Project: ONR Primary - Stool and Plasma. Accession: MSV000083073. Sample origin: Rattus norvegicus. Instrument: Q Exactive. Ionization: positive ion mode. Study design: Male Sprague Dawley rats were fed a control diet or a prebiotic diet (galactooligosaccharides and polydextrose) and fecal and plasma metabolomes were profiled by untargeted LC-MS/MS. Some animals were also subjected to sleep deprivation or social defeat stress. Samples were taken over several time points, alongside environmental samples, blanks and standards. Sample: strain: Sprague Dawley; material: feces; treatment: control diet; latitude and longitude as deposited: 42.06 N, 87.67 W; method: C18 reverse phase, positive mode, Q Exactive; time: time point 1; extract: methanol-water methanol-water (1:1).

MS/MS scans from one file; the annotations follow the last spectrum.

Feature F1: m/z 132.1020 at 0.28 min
{"peaks": [[55.0550, 300, "C4H7+ (C2H7NO2 lost)"], [58.0659, 51], [59.0499, 56, "C3H7O+ (C3H7NO lost)"], [61.0114, 70], [70.0658, 597, "C4H8N+ (C2H6O2 lost)"], [72.0450, 57], [72.0814, 57, "C4H10N+ (C2H4O2 lost)"], [83.0497, 126, "C5H7O+ (CH7NO lost)"], [84.0449, 57], [84.0813, 69], [85.0482, 55], [85.0845, 95], [86.0605, 60], [86.0969, 999, "C5H12N+ (CH2O2 lost)"], [87.0267, 133], [96.0811, 91, "C6H10N+ (2 H2O lost)"], [100.0247, 64], [101.0600, 653, "C5H9O2+ (CH5N lost)"], [114.0915, 452, "C6H12NO+ (H2O lost)"], [116.0707, 74], [123.0792, 68], [132.1019, 899, "C6H14NO2+ precursor"]]}
Feature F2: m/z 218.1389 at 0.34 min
{"peaks": [[70.0657, 133, "C4H8N+"], [72.0814, 101, "C4H10N+"], [74.0606, 127, "C3H8NO+"], [84.0449, 80, "C4H6NO+"], [84.0813, 488, "C5H10N+"], [87.0445, 91, "C4H7O2+"], [90.0554, 91, "C3H8NO2+"], [100.0760, 182, "C5H10NO+"], [101.0600, 169, "C5H9O2+"], [116.0707, 205, "C5H10NO2+"], [118.0865, 91, "C5H12NO2+"], [128.0705, 121, "C6H10NO2+ (C4H10O2 lost)"], [130.0499, 80, "C5H8NO3+ (C5H12O lost)"], [130.0863, 148, "C6H12NO2+ (C4H8O2 lost)"], [148.0606, 109, "C5H10NO4+ (C5H10 lost)"], [154.0861, 187, "C8H12NO2+ (C2H8O2 lost)"], [158.0809, 92, "C7H12NO3+ (C3H8O lost)"], [172.0785, 75], [172.0962, 315, "C8H14NO3+ (C2H6O lost)"], [182.1171, 83, "C10H16NO2+ (2 H2O lost)"], [200.1278, 252, "C10H18NO3+ (H2O lost)"], [218.1378, 999, "C10H20NO4+ precursor"]]}
Feature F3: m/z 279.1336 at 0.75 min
{"peaks": [[55.0550, 49, "C4H7+"], [56.0501, 60, "C3H6N+"], [70.0657, 201, "C4H8N+"], [84.0814, 357, "C5H10N+"], [101.0599, 129, "C5H9O2+"], [104.0540, 59], [116.0707, 148, "C5H10NO2+"], [130.0858, 69, "C6H12NO2+"], [132.1755, 72], [136.0345, 63], [136.0756, 143, "C8H10NO+"], [149.8567, 58], [179.0814, 184, "C9H11N2O2+"], [179.1191, 81, "C10H15N2O+"], [261.1242, 67, "C14H17N2O3+ (H2O lost)"], [279.1334, 999, "C14H19N2O4+ precursor"]]}
Feature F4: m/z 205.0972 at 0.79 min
{"peaks": [[70.0657, 97, "C4H8N+"], [81.0347, 131], [84.0812, 356, "C5H10N+"], [95.0494, 110, "C6H7O+"], [120.0805, 121, "C8H10N+ (C3H3NO2 lost)"], [144.0809, 137, "C10H10N+ (CH3NO2 lost)"], [146.0602, 831, "C9H8NO+ (C2H5NO lost)"], [148.1362, 100], [158.8671, 94], [161.0592, 147, "C10H9O2+ (CH4N2 lost)"], [188.0705, 999, "C11H10NO2+ (NH3 lost)"], [205.0980, 298, "C11H13N2O2+ precursor"]]}
Feature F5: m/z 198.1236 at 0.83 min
{"peaks": [[69.0345, 28], [70.0656, 39, "C4H8N+"], [84.0447, 32], [84.0814, 114, "C5H10N+"], [86.0968, 31], [89.0423, 104], [96.0440, 30], [100.0761, 55, "C5H10NO+ (C4H6N2O lost)"], [112.0870, 49, "C5H10N3+ (C4H6O2 lost)"], [130.0863, 36, "C6H12NO2+ (C3H4N2 lost)"], [134.0962, 130], [138.0916, 27], [142.0498, 59], [152.1072, 34], [162.1032, 32], [170.1174, 44], [174.9844, 168], [180.1131, 837, "C9H14N3O+ (H2O lost)"], [198.1250, 999, "C9H16N3O2+ precursor"]]}
Feature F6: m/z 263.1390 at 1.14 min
{"peaks": [[70.0658, 999, "C4H8N+"], [84.0814, 131, "C5H10N+"], [86.0969, 359, "C5H12N+"], [127.0394, 59, "C6H7O3+"], [136.0994, 107, "C8H12N2+•"], [137.1077, 66, "C8H13N2+"], [150.0587, 56], [160.0757, 65, "C10H10NO+"], [245.1299, 70, "C14H17N2O2+ (H2O lost)"], [263.1389, 630, "C14H19N2O3+ precursor"]]}
Feature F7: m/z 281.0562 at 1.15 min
{"peaks": [[53.9115, 90], [53.9811, 108], [70.0657, 195, "C4H8N+"], [84.0813, 523, "C5H10N+"], [86.0969, 481, "C5H12N+"], [87.0447, 120, "C4H7O2+"], [120.0809, 236, "C8H10N+"], [150.1807, 128], [178.8655, 131], [235.1443, 224], [281.0563, 999, "C10H14N2NaO4S+ precursor"]]}
Feature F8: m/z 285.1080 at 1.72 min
{"peaks": [[70.0661, 51, "C4H8N+"], [70.0978, 48], [82.0659, 59, "C5H8N+"], [84.0813, 387, "C5H10N+"], [130.0864, 98, "C6H12NO2+"], [133.0313, 85], [134.0964, 999, "C9H12N+"], [162.8253, 49], [167.0342, 92, "C8H7O4+"], [197.1287, 382, "C10H17N2O2+ (C2O4 lost)"], [237.8823, 62], [239.1037, 81, "C11H15N2O4+ (CH2O2 lost)"]]}
Feature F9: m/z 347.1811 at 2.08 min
{"peaks": [[55.0444, 39], [55.9092, 41], [70.0658, 139, "C4H8N+"], [74.0607, 301, "C3H8NO+"], [84.0813, 313, "C5H10N+"], [86.0968, 140, "C5H12N+"], [87.0445, 103, "C4H7O2+"], [92.8658, 47], [130.0498, 72, "C5H8NO3+"], [130.0865, 49, "C6H12NO2+"], [133.8764, 49], [136.0631, 48], [158.0810, 129, "C7H12NO3+"], [160.0970, 149, "C7H14NO3+"], [170.0807, 121, "C8H12NO3+"], [188.0913, 999, "C8H14NO4+"], [215.1019, 50], [301.1754, 135, "C14H25N2O5+ (CH2O2 lost)"]]}
Feature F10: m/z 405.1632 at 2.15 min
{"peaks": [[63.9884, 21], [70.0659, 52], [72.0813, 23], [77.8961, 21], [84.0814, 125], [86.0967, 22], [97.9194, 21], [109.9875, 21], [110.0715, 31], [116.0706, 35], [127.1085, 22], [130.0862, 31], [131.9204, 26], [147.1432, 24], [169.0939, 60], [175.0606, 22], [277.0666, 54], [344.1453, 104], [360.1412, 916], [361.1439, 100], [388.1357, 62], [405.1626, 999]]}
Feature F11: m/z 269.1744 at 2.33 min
{"peaks": [[81.0704, 286, "C6H9+"], [93.0703, 263, "C7H9+"], [95.0859, 261, "C7H11+"], [105.0702, 163, "C8H9+"], [107.0858, 283, "C8H11+"], [109.1014, 227, "C8H13+"], [133.1011, 282, "C10H13+"], [135.0804, 365, "C9H11O+"], [147.1166, 176, "C11H15+"], [151.1115, 285], [163.1478, 168, "C12H19+"], [173.1323, 271, "C13H17+ (C2H8O4 lost)"], [175.1110, 203], [179.1064, 419], [187.1480, 234, "C14H19+ (CH6O4 lost)"], [191.1428, 385, "C13H19O+ (C2H6O3 lost)"], [193.1221, 283], [205.1584, 173, "C14H21O+ (CH2O2 + H2O lost)"], [215.1427, 282, "C15H19O+ (3 H2O lost)"], [233.1533, 578, "C15H21O2+ (2 H2O lost)"], [251.1638, 302, "C15H23O3+ (H2O lost)"], [269.1743, 999, "C15H25O4+ precursor"]]}
Feature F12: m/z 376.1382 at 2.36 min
{"peaks": [[70.0658, 263, "C4H8N+"], [72.0813, 93, "C4H10N+"], [81.0336, 96, "C5H5O+"], [84.0813, 605, "C5H10N+"], [86.0969, 146, "C5H12N+"], [110.0716, 162], [116.0707, 229, "C5H10NO2+"], [120.0804, 115, "C8H10N+"], [126.0549, 113, "C6H8NO2+"], [130.0864, 177, "C6H12NO2+"], [235.0762, 111, "C16H11O2+"], [253.0858, 249, "C16H13O3+"], [255.1013, 258, "C16H15O3+"], [271.0959, 107, "C16H15O4+"], [281.0810, 104, "C17H13O4+ (C2H9NO3 lost)"], [295.0966, 999, "C18H15O4+ (CH7NO3 lost)"], [297.1129, 144, "C18H17O4+ (CH5NO3 lost)"], [312.1227, 384, "C18H18NO4+ (CH2O2 + H2O lost)"], [313.1046, 587], [330.1342, 578, "C18H20NO5+ (CH2O2 lost)"], [359.1115, 200], [376.1400, 377, "C19H22NO7+ precursor"]]}

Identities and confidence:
F1 (132.1020): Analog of 3-Amino-2,2-dimethylpropanoic acid (CC(C)(CN)C(=O)O); mass difference +14.0157, +CH2. Formula C6H13NO2, [M+H]+. The formula is firmer than the structure.
F2 (218.1389): Composition C10H20NO4+; not identified further.
F3 (279.1336): Ion formula probably C14H19N2O4+.
F4 (205.0972): Ion C11H13N2O2+, likely [M+H]+ of C11H12N2O2; structure open. Class: Indoles and derivatives.
Chance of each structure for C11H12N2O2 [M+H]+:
  2-(1H-indol-3-ylmethylamino)acetic acid, O=C(O)CNCc1c[nH]c2ccccc12 27%
  Tryptophan, NC(Cc1c[nH]c2ccccc12)C(=O)O 19%
  something else 54%
F5 (198.1236): Ion C9H16N3O2+, likely [M+H]+ of C9H15N3O2; structure open.
Chance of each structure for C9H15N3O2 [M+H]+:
  O=C(O)CCCNCCc1cnc[nH]1 (in silico) 19%
  something else 81%
F6 (263.1390): Ion formula probably C14H19N2O3+.
F7 (281.0562): Composition C10H14N2NaO4S+; not identified further. Class: Carboxylic acids and derivatives. This ion alone may not settle the call.
F8 (285.1080): Level 4: C12H16N2O6 | [M+H]+.
F9 (347.1811): Formula C15H26N2O7 ([M+H]+), rings plus double bonds: 4. No structure assigned.
F10 (405.1632): Unknown.
F11 (269.1744): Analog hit: Verrucarol | CC1=CC2OC3CC(O)C(C)(C2(CO)CC1)C31CO1 | [M+H]+ | delta +2.0157 | +H2. Ion C15H25O4+, neutral C15H24O4. Treat the relationship as a lead only.
F12 (376.1382): Composition C19H22NO7+; not identified further.
